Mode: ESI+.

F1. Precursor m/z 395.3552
109.102 100 C8H13+
95.086 59 C7H11+
123.118 48 C9H15+
151.149 36 C11H19+
377.344 32 C25H45O2+ (H2O lost)
83.086 30 C6H11+
81.071 28 C6H9+
137.133 24 C10H17+
97.102 24 C7H13+
111.118 21 C8H15+
177.164 21 C13H21+
121.102 20 C9H13+
135.117 19 C10H15+
149.133 18 C11H17+
107.086 16 C8H11+
191.180 14 C14H23+
153.128 12 C10H17O+
163.149 12 C12H19+
125.097 10 C8H13O+
395.355 8 C25H47O3+ precursor
359.333 8 C25H43O+ (2 H2O lost)
93.071 8 C7H9+
359.295 8
165.165 7 C12H21+
125.133 7 C9H17+
193.196 7
123.081 6 C8H11O+
85.066 6 C5H9O+
111.081 6 C7H11O+
127.112 5 C8H15O+
151.112 5 C10H15O+
175.149 5
133.101 5
139.112 5 C9H15O+
169.123 5 C10H17O2+
377.305 4
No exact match. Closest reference: FA 22:1 ([M+H]+ 339.3258), shifted by +56.0262 (+C3H4O). Likely C25H46O3, observed as [M+H]+. The link is tentative. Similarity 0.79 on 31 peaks. RT 7.9 min.

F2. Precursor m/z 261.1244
261.124 100 C14H17N2O3+ precursor
136.076 97 C8H10NO+ tyrosine immonium
107.050 24 C7H7O+ hydroxybenzyl
98.061 17 C5H8NO+
155.082 16 C7H11N2O2+ from *C1N=C(O)C2CCCN2C1=O
233.129 10 C13H17N2O2+ (CO lost)
154.074 6
147.045 5 C9H7O2+
[M+H]+ of cyclo(tyrosyl-prolyl) (C14H16N2O3); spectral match. O=C1C(Cc2ccc(O)cc2)N=C(O)C2CCCN12. RT 7.9 min.

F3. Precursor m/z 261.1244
261.124 100 C14H17N2O3+ precursor
136.076 89 C8H10NO+ tyrosine immonium
107.050 23 C7H7O+ hydroxybenzyl
98.061 15 C5H8NO+
155.082 15 C7H11N2O2+ from *C1N=C(O)C2CCCN2C1=O
233.129 11 C13H17N2O2+ (CO lost)
154.074 6
147.045 5 C9H7O2+
C14H16N2O3, seen as [M+H]+. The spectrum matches cyclo(tyrosyl-prolyl), O=C1C(Cc2ccc(O)cc2)N=C(O)C2CCCN12 (MSI level 2). RT 8.1 min.

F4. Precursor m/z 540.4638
109.102 100 C8H13+
487.416 82 C32H55O3+ (2 H2O + NH3 lost)
95.086 72 C7H11+
123.118 57 C9H15+
81.071 44 C6H9+
107.086 34 C8H11+
505.428 34 C32H57O4+ (H2O + NH3 lost)
83.086 33 C6H11+
469.406 30 C32H53O2+ (H9NO3 lost)
121.102 29 C9H13+
151.149 28 C11H19+
97.102 27 C7H13+
123.081 26 C8H11O+
135.118 26 C10H15+
137.133 26 C10H17+
149.133 24 C11H17+
459.424 23
111.118 19 C8H15+
89.061 17
137.097 16 C9H13O+
97.066 16 C6H9O+
133.102 16 C10H13+
93.071 15 C7H9+
163.149 14 C12H19+
161.133 13 C12H17+
147.117 13 C11H15+
151.113 12 C10H15O+
119.086 12 C9H11+
125.097 12 C8H13O+
85.102 12 C6H13+
155.107 11 C9H15O2+
109.066 11 C7H9O+
175.149 11 C13H19+
85.077 10
191.180 10 C14H23+
177.165 10 C13H21+
Ion C32H62NO5+, likely [M+NH4]+ of C32H58O5; structure open. Confidence 0.72. RT 8.1 min.

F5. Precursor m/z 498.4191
445.369 100 C29H49O3+ (2 H2O + NH3 lost)
109.102 57 C8H13+
95.086 49 C7H11+
123.118 39 C9H15+
427.358 30 C29H47O2+ (H9NO3 lost)
81.071 29 C6H9+
121.102 26 C9H13+
463.381 26 C29H51O4+ (H2O + NH3 lost)
417.376 24 C28H49O2+ (CH7NO3 lost)
123.081 21 C8H11O+
135.117 21 C10H15+
149.133 19 C11H17+
83.086 18 C6H11+
107.086 18 C8H11+
137.133 15 C10H17+
97.102 15 C7H13+
151.149 14 C11H19+
147.117 14 C11H15+
133.102 12 C10H13+
111.118 12 C8H15+
137.097 11 C9H13O+
163.149 11 C12H19+
161.133 11 C12H17+
119.086 11 C9H11+
93.071 10 C7H9+
409.348 9 C29H45O+ (H11NO4 lost)
399.365 8 C28H47O+ (CH9NO4 lost)
175.149 8 C13H19+
109.065 8 C7H9O+
97.066 8 C6H9O+
151.112 8 C10H15O+
111.081 7 C7H11O+
145.102 7 C11H13+
189.165 7 C14H21+
165.128 7 C11H17O+
221.155 7 C14H21O2+
Ion C29H56NO5+, likely [M+NH4]+ of C29H52O5; structure open. Confidence 0.94. RT 7.8 min.

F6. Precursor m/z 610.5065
109.102 100 C8H13+
95.086 78 C7H11+
123.117 65 C9H15+
557.457 59 C36H61O4+ (2 H2O + NH3 lost)
85.077 51
123.081 50 C8H11O+
83.086 41 C6H11+
121.102 40 C9H13+
151.149 39 C11H19+
81.071 39 C6H9+
575.469 35 C36H63O5+ (H2O + NH3 lost)
137.133 34 C10H17+
539.446 29 C36H59O3+ (H9NO3 lost)
135.117 29 C10H15+
149.133 28 C11H17+
97.102 27 C7H13+
107.086 27 C8H11+
111.117 23 C8H15+
87.093 22
133.102 22 C10H13+
137.097 20 C9H13O+
163.149 20 C12H19+
109.066 19 C7H9O+
147.117 19 C11H15+
119.086 19 C9H11+
529.465 19 C35H61O3+ (CH7NO3 lost)
511.454 18 C35H59O2+ (CH9NO4 lost)
177.164 17 C13H21+
547.474 16 C35H63O4+ (CH5NO2 lost)
161.133 14 C12H17+
487.455 13 C33H59O2+
179.107 13 C11H15O2+
191.180 13 C14H23+
111.045 13 C6H7O2+
159.118 12 C12H15+
93.071 12 C7H9+
Ion formula probably C36H68NO6+. Confidence 0.56. RT 8.1 min.

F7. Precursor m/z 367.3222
349.311 100 C23H41O2+ (H2O lost)
95.086 27 C7H11+
109.102 22 C8H13+
81.071 19 C6H9+
123.118 13 C9H15+
331.301 12 C23H39O+ (2 H2O lost)
135.117 12 C10H15+
97.102 11 C7H13+
149.133 11 C11H17+
83.086 11 C6H11+
121.102 9 C9H13+
137.133 8 C10H17+
107.086 7 C8H11+
111.118 7 C8H15+
163.149 6 C12H19+
367.321 5 C23H43O3+ precursor
303.306 5 C22H39+ (CH2O2 + H2O lost)
93.071 5 C7H9+
151.149 4 C11H19+
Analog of FA 22:1; mass difference +27.9949, +CO. Ion C23H43O3+, neutral C23H42O3. The scaffold is a hypothesis. RT 8.0 min.

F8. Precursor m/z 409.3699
109.102 100 C8H13+
391.359 79 C26H47O2+ (H2O lost)
95.086 71 C7H11+
123.117 61 C9H15+
83.086 38 C6H11+
81.071 37 C6H9+
137.133 37 C10H17+
151.149 36 C11H19+
97.102 33 C7H13+
149.133 27 C11H17+
111.118 25 C8H15+
121.102 25 C9H13+
135.117 21 C10H15+
191.180 20 C14H23+
107.086 18 C8H11+
163.149 18 C12H19+
89.061 16
373.349 15 C26H45O+ (2 H2O lost)
177.165 13 C13H21+
409.373 12 C26H49O3+ precursor
125.133 11 C9H17+
125.097 11 C8H13O+
165.164 10 C12H21+
137.097 9 C9H13O+
93.071 9 C7H9+
85.102 9 C6H13+
139.112 8 C9H15O+
85.066 8 C5H9O+
123.081 7
127.112 7 C8H15O+
392.346 6
179.145 6 C12H19O+
165.128 6 C11H17O+
111.081 6 C7H11O+
133.086 6
119.086 6
Level 3: related to FA 22:1, with +C4H6O (+70.0419 Da). That gives C26H48O3 ([M+H]+). Treat the relationship as a lead only. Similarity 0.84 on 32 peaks. RT 8.1 min.

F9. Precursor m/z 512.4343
459.385 100 C30H51O3+ (2 H2O + NH3 lost)
109.102 93 C8H13+
95.086 72 C7H11+
123.118 69 C9H15+
85.077 46
477.397 46 C30H53O4+ (H2O + NH3 lost)
81.071 37 C6H9+
431.392 34 C29H51O2+ (CH7NO3 lost)
123.081 34 C8H11O+
107.086 33 C8H11+
121.102 32 C9H13+
151.149 31 C11H19+
135.117 30 C10H15+
83.086 30 C6H11+
441.374 29 C30H49O2+ (H9NO3 lost)
149.133 29 C11H17+
97.102 28 C7H13+
137.133 28 C10H17+
111.118 20 C8H15+
161.133 19 C12H17+
137.097 19 C9H13O+
147.117 18 C11H15+
449.403 17 C29H53O3+ (CH5NO2 lost)
163.149 17 C12H19+
119.086 17 C9H11+
113.060 17 C6H9O2+
379.131 16
133.102 15 C10H13+
191.180 14 C14H23+
109.066 13 C7H9O+
177.164 13 C13H21+
175.149 12 C13H19+
93.071 12 C7H9+
134.097 12
413.382 12
189.164 11 C14H21+
Ion C30H58NO5+, likely [M+NH4]+ of C30H54O5; structure open. Confidence 0.93. RT 7.9 min.

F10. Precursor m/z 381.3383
363.327 100 C24H43O2+ (H2O lost)
109.102 85 C8H13+
95.086 59 C7H11+
123.118 57 C9H15+
81.071 32 C6H9+
83.086 27 C6H11+
97.102 26 C7H13+
121.102 25 C9H13+
137.133 23 C10H17+
151.149 22 C11H19+
107.086 21 C8H11+
149.133 20 C11H17+
111.118 20 C8H15+
135.117 18 C10H15+
345.317 17 C24H41O+ (2 H2O lost)
163.149 16 C12H19+
191.180 12 C14H23+
137.097 11 C9H13O+
177.165 11 C13H21+
93.071 10 C7H9+
85.066 9 C5H9O+
111.081 9 C7H11O+
125.097 9 C8H13O+
139.112 9 C9H15O+
381.337 8 C24H45O3+ precursor
165.165 7 C12H21+
85.102 6 C6H13+
151.113 6 C10H15O+
127.112 6 C8H15O+
133.102 5
167.144 5 C11H19O+
125.133 5 C9H17+
123.081 5 C8H11O+
99.081 5 C6H11O+
335.332 5
119.086 5
Level 3: related to FA 22:1, with +C2H2O (+42.0106 Da). Ion C24H45O3+, neutral C24H44O3. The formula is firmer than the structure. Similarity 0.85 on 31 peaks. RT 8.0 min.

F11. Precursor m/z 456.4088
109.102 100 C8H13+
95.086 45 C7H11+
151.149 41 C11H19+
123.118 41 C9H15+
421.369 26 C27H49O3+ (H2O + NH3 lost)
137.133 24 C10H17+
81.071 21 C6H9+
97.102 19 C7H13+
83.086 19 C6H11+
403.359 16 C27H47O2+ (2 H2O + NH3 lost)
111.118 15 C8H15+
375.364 12 C26H47O+ (CH7NO3 lost)
149.133 10 C11H17+
121.102 9 C9H13+
165.164 9 C12H21+
135.117 9 C10H15+
393.375 8 C26H49O2+ (CH5NO2 lost)
125.133 8 C9H17+
171.102 8 C9H15O3+
193.196 8 C14H25+
191.180 8 C14H23+
127.112 7 C8H15O+
143.107 6 C8H15O2+
107.086 6 C8H11+
163.149 6 C12H19+
177.164 5 C13H21+
125.097 5 C8H13O+
385.349 5 C27H45O+ (H9NO3 lost)
233.227 5 C17H29+
439.380 5 C27H51O4+ (NH3 lost)
123.081 4 C8H11O+
179.180 4 C13H23+
85.066 4 C5H9O+
Ion C27H54NO4+, likely [M+NH4]+ of C27H50O4; structure open. Confidence 0.97. RT 7.9 min.

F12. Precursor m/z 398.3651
363.327 100 C24H43O2+ (H2O + NH3 lost)
381.338 23 C24H45O3+ (NH3 lost)
95.086 22 C7H11+
109.102 19 C8H13+
81.071 13 C6H9+
345.316 13 C24H41O+ (2 H2O + NH3 lost)
123.118 12 C9H15+
97.102 9 C7H13+
135.117 8 C10H15+
149.133 8 C11H17+
83.086 8 C6H11+
111.118 7 C8H15+
163.149 6 C12H19+
137.133 6 C10H17+
121.102 6 C9H13+
107.086 6 C8H11+
151.149 5 C11H19+
Ion formula probably C24H48NO3+. Confidence 0.77. RT 8.0 min.

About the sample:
The study covers: Epicoccum, Bacillus
Acquired on: Q Exactive
Preparation in this study: Crude extracts of 1 L cultures grown for 1 week; analysed on a Q Exactive mass spectrometer.
Time: 1 week
Material: crude extract of culture
Data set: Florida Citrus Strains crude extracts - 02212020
Tags: citrus
MassIVE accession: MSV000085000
